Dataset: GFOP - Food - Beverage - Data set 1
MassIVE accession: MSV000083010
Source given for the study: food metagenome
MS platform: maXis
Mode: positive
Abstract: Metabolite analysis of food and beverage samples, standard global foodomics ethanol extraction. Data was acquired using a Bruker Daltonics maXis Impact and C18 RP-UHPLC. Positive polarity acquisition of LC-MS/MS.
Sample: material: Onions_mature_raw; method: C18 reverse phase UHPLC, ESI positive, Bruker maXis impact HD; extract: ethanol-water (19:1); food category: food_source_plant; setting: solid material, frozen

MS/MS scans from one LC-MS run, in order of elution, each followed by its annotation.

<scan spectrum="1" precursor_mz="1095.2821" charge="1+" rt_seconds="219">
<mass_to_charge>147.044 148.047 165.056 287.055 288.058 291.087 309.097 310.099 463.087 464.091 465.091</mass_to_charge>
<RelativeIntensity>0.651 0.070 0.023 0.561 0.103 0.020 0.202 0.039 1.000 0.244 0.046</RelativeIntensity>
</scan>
Composition C48H55O29+; not identified further. Class: Flavonoids.

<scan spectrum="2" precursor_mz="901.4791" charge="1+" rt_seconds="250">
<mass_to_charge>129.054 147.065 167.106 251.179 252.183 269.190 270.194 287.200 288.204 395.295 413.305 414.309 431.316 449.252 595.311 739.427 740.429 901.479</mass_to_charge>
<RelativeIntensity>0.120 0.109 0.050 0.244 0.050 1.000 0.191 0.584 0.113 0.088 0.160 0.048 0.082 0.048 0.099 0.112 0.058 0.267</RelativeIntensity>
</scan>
Composition C45H73O18+; not identified further. Class: Steroids and steroid derivatives.
Ranked candidates: CC(CCC1(O)OC2CC3C4CC=C5CC(O)CC(OC6OC(CO)C(O)C(O)C6O)C5(C)C4CCC3(C)C2C1C)COC1OC(CO)C(O)C(O)C1OC1OC(C)C(O)C(O)C1O as [M+H-H2O]+ 15%; CC(CCC1(O)OC2CC3C4CC=C5CC(O)CC(OC6OC(CO)C(O)C(O)C6OC6OC(C)C(O)C(O)C6O)C5(C)C4CCC3(C)C2C1C)COC1OC(CO)C(O)C(O)C1O as [M+H-H2O]+ 9%; CC(CCC1(O)OC2CC3C4=CC=C5CC(OC6OC(CO)C(O)C(O)C6OC6OC(C)C(O)C(O)C6O)CCC5(C)C4CCC3(C)C2C1C)COC1OC(CO)C(O)C(O)C1O as [M+H]+ 8%; CC1CCC2(OC1)OC1CC3C4CC=C5CC(OC6OC(CO)C(O)C(OC7OC(CO)C(O)C(O)C7O)C6OC6OC(C)C(O)C(O)C6O)CC(O)C5(C)C4CCC3(C)C1C2C as [M+H]+ 4%; CC(CCC1(O)OC2CC3C4CC=C5CC(OC6OC(CO)C(O)C(O)C6OC6OC(C)C(O)C(O)C6O)CC(O)C5(C)C4CCC3(C)C2C1C)COC1OC(CO)C(O)C(O)C1O as [M+H-H2O]+ (in silico) 3%; something else 61%

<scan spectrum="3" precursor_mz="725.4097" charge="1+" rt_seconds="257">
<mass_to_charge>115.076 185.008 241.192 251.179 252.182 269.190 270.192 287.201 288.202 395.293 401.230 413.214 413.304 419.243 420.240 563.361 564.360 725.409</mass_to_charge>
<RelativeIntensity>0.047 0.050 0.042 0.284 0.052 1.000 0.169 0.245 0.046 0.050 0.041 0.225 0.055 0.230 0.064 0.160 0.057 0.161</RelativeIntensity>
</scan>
Composition C38H61O13+; not identified further. Class: Steroids and steroid derivatives.
Ranked candidates for C38H60O13 [M+H]+: CC1CCC2(OC1)OC1CC3C4CC=C5CC(O)CC(OC6OCC(O)C(O)C6OC6OC(CO)C(O)C(O)C6O)C5(C)C4CCC3(C)C1C2C 11%; something else 89%

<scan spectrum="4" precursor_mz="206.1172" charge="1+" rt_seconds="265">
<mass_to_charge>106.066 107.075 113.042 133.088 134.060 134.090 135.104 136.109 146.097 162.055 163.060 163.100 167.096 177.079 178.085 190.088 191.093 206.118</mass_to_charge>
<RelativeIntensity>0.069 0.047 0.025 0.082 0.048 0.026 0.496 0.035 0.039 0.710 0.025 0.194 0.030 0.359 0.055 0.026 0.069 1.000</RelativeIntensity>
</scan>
Composition C12H16NO2+; not identified further.

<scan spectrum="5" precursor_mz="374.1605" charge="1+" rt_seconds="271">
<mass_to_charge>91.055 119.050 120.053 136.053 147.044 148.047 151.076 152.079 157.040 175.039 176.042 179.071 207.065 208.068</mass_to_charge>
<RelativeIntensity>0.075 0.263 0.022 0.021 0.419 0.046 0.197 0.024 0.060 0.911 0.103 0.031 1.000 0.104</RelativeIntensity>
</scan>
Fragments: 207.065 C11H11O4+, 179.071 C10H11O3+, 175.039 C10H7O3+, 151.076 C9H11O2+, 147.044 C9H7O2+, 119.050 C8H7O+. Level 3: related to the [M+H]+ ion of n-feruloyl-3-methoxytyramine, COc1cc(C=CC(O)=NCCc2ccc(O)c(OC)c2)ccc1O, with +CH2O (+30.0106 Da). (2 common, 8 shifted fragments) Formula C20H23NO6, [M+H]+. The formula is firmer than the structure.

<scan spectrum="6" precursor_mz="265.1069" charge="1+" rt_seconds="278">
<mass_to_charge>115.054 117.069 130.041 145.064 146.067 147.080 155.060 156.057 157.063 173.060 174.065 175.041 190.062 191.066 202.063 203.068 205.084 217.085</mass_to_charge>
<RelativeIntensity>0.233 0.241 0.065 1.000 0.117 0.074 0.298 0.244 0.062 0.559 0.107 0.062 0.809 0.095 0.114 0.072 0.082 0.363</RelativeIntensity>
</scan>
Composition C14H17O5+; not identified further.
Ranked candidates: COC(=O)C=CC=Cc1cc(OC)c(O)c(OC)c1 as [M+H]+ 6%; COc1cc(C2OCC3C(O)OCC23)cc(OC)c1O as [M+H-H2O]+ 5%; something else 89%

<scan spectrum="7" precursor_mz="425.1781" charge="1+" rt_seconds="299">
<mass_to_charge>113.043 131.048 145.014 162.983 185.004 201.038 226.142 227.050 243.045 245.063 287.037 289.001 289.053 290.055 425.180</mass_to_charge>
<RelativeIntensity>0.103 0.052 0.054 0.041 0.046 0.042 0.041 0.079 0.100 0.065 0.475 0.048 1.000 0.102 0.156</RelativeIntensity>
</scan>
Ion C19H30NaO9+, likely [M+Na]+ of C19H30O9; structure open.
Ranked candidates for C19H30O9 [M+Na]+: C=CC(C)(CCC=C(C)C)OC1OC(COC(=O)CC(=O)O)C(O)C(O)C1O 49%; CC(C)=CCCC(C)=CCOC1OC(COC(=O)CC(=O)O)C(O)C(O)C1O 18%; something else 33%

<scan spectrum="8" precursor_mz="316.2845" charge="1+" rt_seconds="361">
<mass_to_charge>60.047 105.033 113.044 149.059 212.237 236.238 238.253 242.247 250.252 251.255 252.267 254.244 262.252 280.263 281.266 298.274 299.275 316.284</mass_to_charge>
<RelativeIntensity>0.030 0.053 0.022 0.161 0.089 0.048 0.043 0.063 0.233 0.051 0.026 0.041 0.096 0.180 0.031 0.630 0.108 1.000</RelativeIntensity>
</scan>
Ion C18H38NO3+, likely [M+H]+ of C18H37NO3; structure open.
Ranked candidates for C18H37NO3 [M+H]+: 2-(hydroxymethyl)-5-tridecylpyrrolidine-3,4-diol, CCCCCCCCCCCCCC1NC(CO)C(O)C1O 45%; 2-tridecylpiperidine-3,4,5-triol, CCCCCCCCCCCCCC1NCC(O)C(O)C1O 7%; 1-dodecyl-2-(hydroxymethyl)-5-methylpyrrolidine-3,4-diol, CCCCCCCCCCCCN1C(C)C(O)C(O)C1CO 3%; something else 45%

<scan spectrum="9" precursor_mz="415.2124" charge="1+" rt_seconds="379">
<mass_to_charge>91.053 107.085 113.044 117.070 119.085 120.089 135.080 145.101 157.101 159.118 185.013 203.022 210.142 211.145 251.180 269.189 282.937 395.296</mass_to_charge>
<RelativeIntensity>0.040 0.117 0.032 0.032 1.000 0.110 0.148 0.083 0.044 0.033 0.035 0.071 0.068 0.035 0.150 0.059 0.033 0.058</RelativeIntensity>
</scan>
Composition C24H31O6+; not identified further.

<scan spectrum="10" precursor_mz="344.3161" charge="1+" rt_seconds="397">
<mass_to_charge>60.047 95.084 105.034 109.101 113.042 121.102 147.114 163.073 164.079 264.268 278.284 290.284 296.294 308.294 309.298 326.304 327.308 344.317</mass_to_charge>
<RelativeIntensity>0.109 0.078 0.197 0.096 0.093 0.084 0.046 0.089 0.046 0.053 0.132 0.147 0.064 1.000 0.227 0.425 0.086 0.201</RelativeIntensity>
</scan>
Ion C20H42NO3+, likely [M+H]+ of C20H41NO3; structure open.

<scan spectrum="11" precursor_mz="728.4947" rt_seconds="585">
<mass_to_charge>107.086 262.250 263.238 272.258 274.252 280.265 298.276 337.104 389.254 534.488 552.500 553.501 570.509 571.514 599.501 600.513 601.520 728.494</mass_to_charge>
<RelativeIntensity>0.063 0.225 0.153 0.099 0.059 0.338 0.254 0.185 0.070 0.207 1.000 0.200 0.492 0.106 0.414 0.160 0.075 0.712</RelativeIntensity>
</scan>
Not annotated.

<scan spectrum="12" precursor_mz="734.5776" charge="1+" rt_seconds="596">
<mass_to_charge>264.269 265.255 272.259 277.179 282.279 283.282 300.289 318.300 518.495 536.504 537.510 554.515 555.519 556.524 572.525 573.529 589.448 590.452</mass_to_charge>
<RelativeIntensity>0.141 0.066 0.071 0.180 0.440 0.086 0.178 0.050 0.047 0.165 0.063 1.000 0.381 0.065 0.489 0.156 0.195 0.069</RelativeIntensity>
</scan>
Ion C40H80NO10+, likely [M+H]+ of C40H79NO10; structure open. Class: Sphingolipids.

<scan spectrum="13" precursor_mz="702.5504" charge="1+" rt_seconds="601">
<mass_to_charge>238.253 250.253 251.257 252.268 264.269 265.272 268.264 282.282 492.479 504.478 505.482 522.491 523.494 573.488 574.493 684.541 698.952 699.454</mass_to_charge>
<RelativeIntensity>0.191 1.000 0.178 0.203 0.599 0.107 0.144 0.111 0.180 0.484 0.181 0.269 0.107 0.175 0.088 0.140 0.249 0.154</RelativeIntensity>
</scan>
Peaks explained: 264.269 C18H34N+, 250.253 C17H32N+. Ion C39H76NO9+, likely [M+H]+ of C39H75NO9; structure open.

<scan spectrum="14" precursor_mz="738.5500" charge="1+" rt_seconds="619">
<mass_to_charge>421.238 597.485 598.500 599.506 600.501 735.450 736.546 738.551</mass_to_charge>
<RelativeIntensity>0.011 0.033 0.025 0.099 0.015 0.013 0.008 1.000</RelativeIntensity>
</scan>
[M+Na]+ of HexCer 34:1;O3, C40H77NO9. This ion alone may not settle the call.

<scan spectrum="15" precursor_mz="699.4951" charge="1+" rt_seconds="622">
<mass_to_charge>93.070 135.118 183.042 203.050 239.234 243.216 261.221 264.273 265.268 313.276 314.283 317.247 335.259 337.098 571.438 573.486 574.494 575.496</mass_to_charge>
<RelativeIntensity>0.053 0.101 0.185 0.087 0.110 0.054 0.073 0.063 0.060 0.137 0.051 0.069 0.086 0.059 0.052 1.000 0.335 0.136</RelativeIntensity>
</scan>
Ion C39H72O8P+, likely [M+H]+ of C39H71O8P; structure open. Class: Glycerophospholipids.
Ranked candidates for C39H71O8P [M+H]+: CCC=CCC=CCC=CCCCCCCCC(=O)OC(COC(=O)CCCCCCCCCCCCCCC)COP(=O)(O)OCC 30%; CCC=CCC=CCC=CCCCCCCCC(=O)OCC(COP(=O)(O)OCC)OC(=O)CCCCCCCCCCCCCCC (in silico) 4%; something else 66%
